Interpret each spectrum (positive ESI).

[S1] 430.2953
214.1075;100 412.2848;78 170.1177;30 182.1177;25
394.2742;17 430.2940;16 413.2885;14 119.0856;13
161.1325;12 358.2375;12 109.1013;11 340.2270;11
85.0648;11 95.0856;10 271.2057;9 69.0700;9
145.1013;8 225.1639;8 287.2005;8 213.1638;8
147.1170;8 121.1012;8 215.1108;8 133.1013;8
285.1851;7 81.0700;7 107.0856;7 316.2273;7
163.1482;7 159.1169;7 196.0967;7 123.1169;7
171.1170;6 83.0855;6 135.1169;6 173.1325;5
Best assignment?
[M+H]+ of C26H39NO4; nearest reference C(C)C(C)c1c(O)c(C(=O)C2C3C(C)CC(C)CC3C=CC2C2(C)OC2C)c(O)n1C, or a close isomer. Elutes at 6.1 min.

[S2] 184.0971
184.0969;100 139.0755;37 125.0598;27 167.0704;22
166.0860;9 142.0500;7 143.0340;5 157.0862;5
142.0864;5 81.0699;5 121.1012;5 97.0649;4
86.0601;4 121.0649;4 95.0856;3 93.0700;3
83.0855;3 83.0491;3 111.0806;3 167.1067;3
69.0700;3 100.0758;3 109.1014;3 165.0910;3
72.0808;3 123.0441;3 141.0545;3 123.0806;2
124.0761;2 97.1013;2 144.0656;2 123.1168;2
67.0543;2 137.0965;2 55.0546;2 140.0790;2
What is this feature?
Ion formula C9H14NO3+; adduct and structure open. Elutes at 6.4 min.

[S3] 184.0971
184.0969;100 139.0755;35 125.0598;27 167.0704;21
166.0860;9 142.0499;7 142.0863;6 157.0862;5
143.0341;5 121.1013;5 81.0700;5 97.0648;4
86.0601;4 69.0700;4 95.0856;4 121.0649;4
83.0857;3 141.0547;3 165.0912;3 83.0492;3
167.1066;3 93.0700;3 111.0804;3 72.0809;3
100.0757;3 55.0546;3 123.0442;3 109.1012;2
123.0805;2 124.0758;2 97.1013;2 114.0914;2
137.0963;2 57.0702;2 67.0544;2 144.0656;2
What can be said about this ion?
Assigned ions: 167.0704 C9H11O3+, 166.0860 C9H12NO2+, 139.0755 C8H11O2+, 125.0598 C7H9O2+. Ion formula C9H14NO3+; adduct and structure open. Elutes at 6.3 min.

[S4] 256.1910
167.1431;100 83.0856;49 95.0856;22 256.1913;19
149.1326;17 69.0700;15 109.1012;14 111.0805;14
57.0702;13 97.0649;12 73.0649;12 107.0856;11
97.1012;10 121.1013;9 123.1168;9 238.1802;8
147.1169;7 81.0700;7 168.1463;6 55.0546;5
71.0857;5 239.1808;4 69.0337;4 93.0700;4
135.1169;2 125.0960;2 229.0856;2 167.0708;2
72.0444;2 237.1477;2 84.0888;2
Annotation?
Peaks explained: 167.1431 C11H19O+, 95.0856 C7H11+, 83.0856 C6H11+. Ion formula C14H26NO3+; adduct and structure open. Elutes at 6.3 min.

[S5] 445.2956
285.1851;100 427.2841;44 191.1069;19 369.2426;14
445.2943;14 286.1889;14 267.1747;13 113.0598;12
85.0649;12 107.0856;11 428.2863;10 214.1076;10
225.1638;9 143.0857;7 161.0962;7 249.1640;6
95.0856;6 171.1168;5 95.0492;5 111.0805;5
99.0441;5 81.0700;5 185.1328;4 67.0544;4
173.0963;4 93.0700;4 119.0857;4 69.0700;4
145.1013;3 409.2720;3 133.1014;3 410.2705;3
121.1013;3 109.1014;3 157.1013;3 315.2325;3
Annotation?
Main product ions: 427.2841 C27H39O4+, 285.1851 C19H25O2+, 191.1069 C12H15O2+. Ion formula C27H41O5+; adduct and structure open. Likely class: Steroids and steroid derivatives. Elutes at 6.5 min.

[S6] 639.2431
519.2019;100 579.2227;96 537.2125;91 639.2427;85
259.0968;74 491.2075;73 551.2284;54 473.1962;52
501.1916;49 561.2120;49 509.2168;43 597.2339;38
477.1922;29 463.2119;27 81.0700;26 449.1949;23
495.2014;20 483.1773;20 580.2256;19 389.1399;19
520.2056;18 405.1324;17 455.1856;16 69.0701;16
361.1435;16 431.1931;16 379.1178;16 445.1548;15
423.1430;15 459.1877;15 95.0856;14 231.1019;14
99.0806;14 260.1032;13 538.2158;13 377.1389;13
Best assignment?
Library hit: CC(=O)OC1(C)C(=O)C2=COC3(C=C2C(=C2C(=O)C(C)(OC(C)=O)C(=O)C4=COC5(CCCC(C)O5)CC42)C1=O)CCCC(C)O3; C34H38O12; [M+H]+. Elutes at 6.3 min.

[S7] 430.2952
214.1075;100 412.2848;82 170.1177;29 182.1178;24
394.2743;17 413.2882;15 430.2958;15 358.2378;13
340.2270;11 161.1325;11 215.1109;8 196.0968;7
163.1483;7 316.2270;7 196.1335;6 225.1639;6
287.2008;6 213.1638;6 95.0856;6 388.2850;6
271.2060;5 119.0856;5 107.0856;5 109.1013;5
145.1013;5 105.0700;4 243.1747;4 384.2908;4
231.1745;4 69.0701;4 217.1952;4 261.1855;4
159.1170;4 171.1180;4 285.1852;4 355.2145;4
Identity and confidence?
Losses: H2O (water) to 412.2848. C26H39NO4, [M+H]+, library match (level 2). SMILES CCC(C)c1c(O)c(C(=O)C2C3C(C)CC(C)CC3C=CC2C2(C)OC2C)c(O)n1C. Elutes at 6.5 min.

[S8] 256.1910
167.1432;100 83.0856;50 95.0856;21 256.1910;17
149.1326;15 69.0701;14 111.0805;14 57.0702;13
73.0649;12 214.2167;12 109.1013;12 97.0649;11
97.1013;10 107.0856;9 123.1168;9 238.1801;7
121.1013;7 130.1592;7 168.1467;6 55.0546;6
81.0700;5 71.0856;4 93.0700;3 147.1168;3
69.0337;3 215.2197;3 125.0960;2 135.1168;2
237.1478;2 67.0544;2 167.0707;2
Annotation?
Ion formula C14H26NO3+; adduct and structure open. Elutes at 6.5 min.

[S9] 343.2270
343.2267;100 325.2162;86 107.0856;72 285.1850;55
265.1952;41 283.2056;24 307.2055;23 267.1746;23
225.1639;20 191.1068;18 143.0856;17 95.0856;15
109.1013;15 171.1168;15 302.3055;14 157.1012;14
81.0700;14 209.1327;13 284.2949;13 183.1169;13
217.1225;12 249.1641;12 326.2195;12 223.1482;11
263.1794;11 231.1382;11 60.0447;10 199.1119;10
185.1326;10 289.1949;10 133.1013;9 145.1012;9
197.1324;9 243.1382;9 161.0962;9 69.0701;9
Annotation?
Main product ions: 325.2162 C22H29O2+, 285.1850 C19H25O2+, 265.1952 C20H25+, 107.0856 C8H11+. Ion formula C22H31O3+; adduct and structure open. Elutes at 6.4 min.

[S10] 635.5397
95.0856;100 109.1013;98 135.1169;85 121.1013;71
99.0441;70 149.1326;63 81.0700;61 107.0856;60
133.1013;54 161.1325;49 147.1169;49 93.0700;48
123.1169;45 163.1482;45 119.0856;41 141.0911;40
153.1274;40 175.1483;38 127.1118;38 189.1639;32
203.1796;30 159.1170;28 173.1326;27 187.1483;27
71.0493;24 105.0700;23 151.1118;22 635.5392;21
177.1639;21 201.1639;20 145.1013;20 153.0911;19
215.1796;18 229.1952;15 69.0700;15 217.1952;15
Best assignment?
Precursor ion composition C43H71O3+; no structure assigned. Elutes at 6.4 min.

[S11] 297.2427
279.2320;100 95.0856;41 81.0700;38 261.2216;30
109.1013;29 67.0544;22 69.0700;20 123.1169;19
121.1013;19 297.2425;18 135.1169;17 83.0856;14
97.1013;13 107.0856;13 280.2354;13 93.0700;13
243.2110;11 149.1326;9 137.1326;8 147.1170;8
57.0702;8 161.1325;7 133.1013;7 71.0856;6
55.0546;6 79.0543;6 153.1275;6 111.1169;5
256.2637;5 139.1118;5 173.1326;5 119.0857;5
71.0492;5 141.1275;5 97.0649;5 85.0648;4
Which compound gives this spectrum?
Ion formula C18H33O3+; adduct and structure open. Elutes at 6.5 min.

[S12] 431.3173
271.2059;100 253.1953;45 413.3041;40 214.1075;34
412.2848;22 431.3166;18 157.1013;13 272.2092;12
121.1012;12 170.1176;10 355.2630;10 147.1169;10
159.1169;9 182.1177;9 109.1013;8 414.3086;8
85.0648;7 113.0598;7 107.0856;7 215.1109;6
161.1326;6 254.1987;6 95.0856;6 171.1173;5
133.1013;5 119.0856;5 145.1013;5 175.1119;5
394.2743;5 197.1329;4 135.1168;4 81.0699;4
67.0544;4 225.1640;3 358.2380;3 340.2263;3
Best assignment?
Ion formula C27H43O4+; adduct and structure open. Likely class: Steroids and steroid derivatives. Possibly formed in the source. Elutes at 6.3 min.

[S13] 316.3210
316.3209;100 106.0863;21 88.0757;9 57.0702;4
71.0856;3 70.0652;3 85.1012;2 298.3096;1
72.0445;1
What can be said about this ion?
Peaks explained: 85.1012 C6H13+, 71.0856 C5H11+, 57.0702 C4H9+. Ion formula C19H42NO2+; adduct and structure open. Elutes at 6.2 min.

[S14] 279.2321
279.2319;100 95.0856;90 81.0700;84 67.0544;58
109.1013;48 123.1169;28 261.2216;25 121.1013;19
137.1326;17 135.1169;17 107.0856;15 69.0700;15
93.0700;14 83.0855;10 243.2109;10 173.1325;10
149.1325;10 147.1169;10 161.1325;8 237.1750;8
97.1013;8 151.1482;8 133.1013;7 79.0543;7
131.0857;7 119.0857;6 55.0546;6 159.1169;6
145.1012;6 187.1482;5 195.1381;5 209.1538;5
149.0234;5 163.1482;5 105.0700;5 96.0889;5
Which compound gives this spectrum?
Ion formula C18H31O2+; adduct and structure open. Likely class: Fatty Acyls. Elutes at 6.5 min.

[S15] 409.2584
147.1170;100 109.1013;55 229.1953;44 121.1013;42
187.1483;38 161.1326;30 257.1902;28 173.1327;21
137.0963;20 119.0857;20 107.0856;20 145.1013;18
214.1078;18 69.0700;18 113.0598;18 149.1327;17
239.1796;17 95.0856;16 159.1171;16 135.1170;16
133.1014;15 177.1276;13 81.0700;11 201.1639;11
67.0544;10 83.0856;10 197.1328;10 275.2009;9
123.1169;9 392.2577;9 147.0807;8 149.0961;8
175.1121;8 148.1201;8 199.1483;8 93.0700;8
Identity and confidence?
Main product ions: 257.1902 C18H25O+, 229.1953 C17H25+, 187.1483 C14H19+, 161.1326 C12H17+, 147.1170 C11H15+, 109.1013 C8H13+. C23H37O6+; most likely C23H36O6 as [M+H]+. No structure assigned. Elutes at 6.4 min.

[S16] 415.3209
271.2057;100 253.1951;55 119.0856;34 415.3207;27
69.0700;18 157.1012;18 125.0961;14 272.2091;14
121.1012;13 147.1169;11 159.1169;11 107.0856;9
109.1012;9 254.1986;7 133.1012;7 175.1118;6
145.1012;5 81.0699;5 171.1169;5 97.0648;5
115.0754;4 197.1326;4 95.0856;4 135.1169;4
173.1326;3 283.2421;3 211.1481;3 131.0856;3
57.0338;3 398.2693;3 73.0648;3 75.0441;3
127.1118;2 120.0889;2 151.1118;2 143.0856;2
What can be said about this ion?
Assigned ions: 271.2057 C19H27O+, 253.1951 C19H25+, 119.0856 C9H11+. Formula C27H42O3, ion [M+H]+. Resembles diosgenin (C1=C2CC(O)CCC2(C)C2CCC3(C)C(CC4OC5(CCC(C)CO5)C(C)C43)C2C1) but not peak for peak; possibly an isomer. (Lipids and lipid-like molecules > Prenol lipids). Elutes at 6.1 min.

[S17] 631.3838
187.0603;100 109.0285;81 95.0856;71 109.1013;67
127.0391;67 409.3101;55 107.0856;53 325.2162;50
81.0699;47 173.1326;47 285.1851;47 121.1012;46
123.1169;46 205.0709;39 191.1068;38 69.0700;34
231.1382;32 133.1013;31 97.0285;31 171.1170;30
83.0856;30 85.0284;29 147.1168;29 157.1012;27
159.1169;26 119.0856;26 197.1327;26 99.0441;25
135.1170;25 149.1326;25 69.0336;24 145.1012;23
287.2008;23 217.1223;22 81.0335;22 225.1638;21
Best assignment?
Ion formula C36H55O9+; adduct and structure open. Likely class: Steroids and steroid derivatives. Elutes at 6.6 min.

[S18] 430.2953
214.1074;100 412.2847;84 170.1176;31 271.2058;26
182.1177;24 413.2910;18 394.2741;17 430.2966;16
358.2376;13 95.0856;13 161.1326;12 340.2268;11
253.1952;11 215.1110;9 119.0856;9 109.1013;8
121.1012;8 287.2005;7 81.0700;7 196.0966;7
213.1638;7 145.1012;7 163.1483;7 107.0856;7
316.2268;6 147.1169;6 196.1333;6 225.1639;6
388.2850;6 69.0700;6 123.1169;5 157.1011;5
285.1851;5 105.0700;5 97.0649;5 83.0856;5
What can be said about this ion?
[M+H]+ of C26H39NO4; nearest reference CCC(C)c1c(O)c(C(=O)C2C3C(C)CC(C)CC3C=CC2C2(C)OC2C)c(O)n1C, or a close isomer. Elutes at 6.3 min.

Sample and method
Species: Alternaria
MS platform: Q Exactive
Study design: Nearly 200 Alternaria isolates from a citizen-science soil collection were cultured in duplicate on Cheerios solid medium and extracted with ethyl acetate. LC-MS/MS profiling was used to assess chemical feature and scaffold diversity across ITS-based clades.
Extract: ethyl acetate
Material: fungal culture extract
Method: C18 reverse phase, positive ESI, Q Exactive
Time: 3 weeks
Study: Chemical and Genetic Fungal Diversity
Keywords: LCMS, ALTERNARIA
